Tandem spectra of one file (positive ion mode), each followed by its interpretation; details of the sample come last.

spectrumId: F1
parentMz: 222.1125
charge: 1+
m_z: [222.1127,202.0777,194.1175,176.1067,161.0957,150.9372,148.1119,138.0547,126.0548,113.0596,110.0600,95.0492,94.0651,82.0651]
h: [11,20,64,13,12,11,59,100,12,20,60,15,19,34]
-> Likely formula C12H15NO3 ([M+H]+, ion C12H16NO3+). Elutes at 173 s. CE 25.
Peak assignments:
- m/z 82.0651 C5H8N+ loss of C7H8O3
- m/z 94.0651 C6H8N+ loss of C6H8O3
- m/z 95.0492 C6H7O+ loss of C6H9NO2
- m/z 110.0600 C6H8NO+ loss of C6H8O2
- m/z 113.0596 C6H9O2+ loss of C6H7NO
- m/z 126.0548 C6H8NO2+ loss of C6H8O
- m/z 138.0547 C7H8NO2+ loss of C5H8O
- m/z 148.1119 C10H14N+ loss of C2H2O3
- m/z 161.0957 C11H13O+ loss of CH3NO2
- m/z 176.1067 C11H14NO+ loss of CH2O2
- m/z 194.1175 C11H16NO2+ loss of CO
- m/z 222.1127 C12H16NO3+ (precursor)
Chance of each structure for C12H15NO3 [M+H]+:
- CCC(C)C1C(=O)OCc2ccc(C=O)n21: 0.23
- Cc1ccc(C=O)n1C1C(=O)OC(C)C1C (in silico): 0.03
- other: 0.74

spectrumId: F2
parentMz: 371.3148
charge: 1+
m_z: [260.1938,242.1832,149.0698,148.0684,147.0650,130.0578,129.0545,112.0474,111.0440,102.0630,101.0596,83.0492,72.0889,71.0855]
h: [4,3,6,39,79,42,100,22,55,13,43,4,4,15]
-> [M+H]+ of C22H42O4. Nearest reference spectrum Di(2-ethylhexyl) adipate, CCCCC(CC)COC(=O)CCCCC(=O)OCC(CC)CCCC; the fit is partial, so an isomer is as likely. Elutes at 171 s. CE 25.
Peak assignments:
- m/z 71.0855 C5H11+
- m/z 83.0492 C5H7O+
- m/z 101.0596 C5H9O2+
- m/z 111.0440 C6H7O2+
- m/z 129.0545 C6H9O3+
- m/z 147.0650 C6H11O4+

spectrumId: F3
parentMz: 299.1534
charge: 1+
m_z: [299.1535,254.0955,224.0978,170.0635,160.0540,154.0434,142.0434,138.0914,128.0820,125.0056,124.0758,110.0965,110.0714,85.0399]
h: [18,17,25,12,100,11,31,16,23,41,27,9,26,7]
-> Likely formula C13H22N4O2S ([M+H]+, ion C13H23N4O2S+). Class: Organonitrogen compounds. Elutes at 179 s. CE 25.
Peak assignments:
- m/z 85.0399 C3H5N2O+
- m/z 110.0714 C5H8N3+ loss of C8H15NO2S
- m/z 110.0965 C7H12N+ loss of C6H11N3O2S
- m/z 124.0758 C7H10NO+ loss of C6H13N3OS
- m/z 125.0056 C6H5OS+ loss of C7H18N4O
- m/z 128.0820 C5H10N3O+ loss of C8H13NOS
- m/z 138.0914 C8H12NO+ loss of C5H11N3OS
- m/z 142.0434 C5H8N3S+ loss of C8H15NO2
- m/z 154.0434 C6H8N3S+ loss of C7H15NO2
- m/z 160.0540 C5H10N3OS+ loss of C8H13NO
- m/z 170.0635 C8H12NOS+ loss of C5H11N3O
- m/z 224.0978 C11H16N2OS+•
- m/z 254.0955 C11H16N3O2S+ loss of C2H7N
- m/z 299.1535 C13H23N4O2S+ (precursor)

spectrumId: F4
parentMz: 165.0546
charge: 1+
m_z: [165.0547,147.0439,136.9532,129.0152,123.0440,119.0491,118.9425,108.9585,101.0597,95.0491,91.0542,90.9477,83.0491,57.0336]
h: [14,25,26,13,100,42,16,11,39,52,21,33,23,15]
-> The ion is C9H9O3+. Elutes at 182 s. CE 25.
Peak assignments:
- m/z 57.0336 C3H5O+ loss of C6H4O2
- m/z 83.0491 C5H7O+ loss of C4H2O2
- m/z 91.0542 C7H7+ loss of C2H2O3
- m/z 95.0491 C6H7O+ loss of C3H2O2
- m/z 119.0491 C8H7O+ loss of CH2O2
- m/z 123.0440 C7H7O2+ loss of C2H2O
- m/z 147.0439 C9H7O2+ loss of H2O
- m/z 165.0547 C9H9O3+ (precursor)

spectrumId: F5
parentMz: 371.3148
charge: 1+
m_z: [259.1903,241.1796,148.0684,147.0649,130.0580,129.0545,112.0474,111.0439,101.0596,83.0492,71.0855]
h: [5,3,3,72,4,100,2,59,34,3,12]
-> [M+H]+, C22H42O4, C(=O)(CCCCC(=O)OCC(CC)CCCC)OCC(CC)CCCC, Di(2-ethylhexyl) adipate [level 2]. Compound class: Fatty Acyls. Elutes at 190 s. CE 25.
Peak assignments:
- m/z 71.0855 C5H11+
- m/z 83.0492 C5H7O+
- m/z 101.0596 C5H9O2+
- m/z 111.0439 C6H7O2+
- m/z 129.0545 C6H9O3+
- m/z 147.0649 C6H11O4+
- m/z 241.1796 C14H25O3+ (*C(=O)CCCCC(=O)OCC(CC)CCCC)
- m/z 259.1903 C14H27O4+ (*OC(=O)CCCCC(=O)OCC(CC)CCCC)

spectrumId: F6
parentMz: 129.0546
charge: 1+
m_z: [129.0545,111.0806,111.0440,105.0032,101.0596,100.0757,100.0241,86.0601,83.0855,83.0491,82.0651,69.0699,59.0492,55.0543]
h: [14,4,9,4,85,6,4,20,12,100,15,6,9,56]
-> The ion is C6H9O3+. Possibly formed in the source. May be an in-source fragment of F2. Elutes at 171 s. CE 25.
Peak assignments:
- m/z 55.0543 C4H7+ loss of C2H2O3
- m/z 59.0492 C3H7O+ loss of C3H2O2
- m/z 83.0491 C5H7O+ loss of CH2O2
- m/z 101.0596 C5H9O2+ loss of CO
- m/z 111.0440 C6H7O2+ loss of H2O
- m/z 129.0545 C6H9O3+ (precursor)

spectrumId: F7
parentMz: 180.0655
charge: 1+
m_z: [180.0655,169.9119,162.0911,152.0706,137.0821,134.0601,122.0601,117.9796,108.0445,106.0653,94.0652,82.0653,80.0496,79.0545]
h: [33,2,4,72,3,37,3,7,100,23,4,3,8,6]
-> The ion is C9H10NO3+. Elutes at 163 s. CE 25.
Peak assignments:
- m/z 79.0545 C6H7+ loss of C3H3NO3
- m/z 80.0496 C5H6N+ loss of C4H4O3
- m/z 106.0653 C7H8N+ loss of C2H2O3
- m/z 108.0445 C6H6NO+ loss of C3H4O2
- m/z 134.0601 C8H8NO+ loss of CH2O2
- m/z 152.0706 C8H10NO2+ loss of CO
- m/z 180.0655 C9H10NO3+ (precursor)
Chance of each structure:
- 2-[2-formyl-5-(hydroxymethyl)pyrrol-1-yl]propanoic acid, CC(C(=O)O)n1c(C=O)ccc1CO as [M+H-H2O]+ (in silico): 0.13
- CC1C(=O)OCc2ccc(C=O)n21 as [M+H]+: 0.11
- other: 0.76

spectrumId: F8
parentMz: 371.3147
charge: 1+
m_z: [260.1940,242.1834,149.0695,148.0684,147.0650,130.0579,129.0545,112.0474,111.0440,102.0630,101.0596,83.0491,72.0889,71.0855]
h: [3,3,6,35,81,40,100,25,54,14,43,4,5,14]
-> Level 3: C22H42O4 | [M+H]+ | Di(2-ethylhexyl) adipate or isomer | CCCCC(CC)COC(=O)CCCCC(=O)OCC(CC)CCCC. Elutes at 163 s. CE 25.
Peak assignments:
- m/z 71.0855 C5H11+
- m/z 83.0491 C5H7O+
- m/z 101.0596 C5H9O2+
- m/z 111.0440 C6H7O2+
- m/z 129.0545 C6H9O3+
- m/z 147.0650 C6H11O4+

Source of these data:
Source: Homo sapiens
Acquired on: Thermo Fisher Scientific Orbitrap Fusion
Extract: methanol
Clinical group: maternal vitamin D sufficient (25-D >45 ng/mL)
Material: infant stool
Sample: vitamin d status: High; sample source: Infant Stool MS Ionization; chromatography: Reversed phase; Phenomenex Luna C18 (100 mm x 1 mm, 3-micron, 100 angstrom Pore)
Study: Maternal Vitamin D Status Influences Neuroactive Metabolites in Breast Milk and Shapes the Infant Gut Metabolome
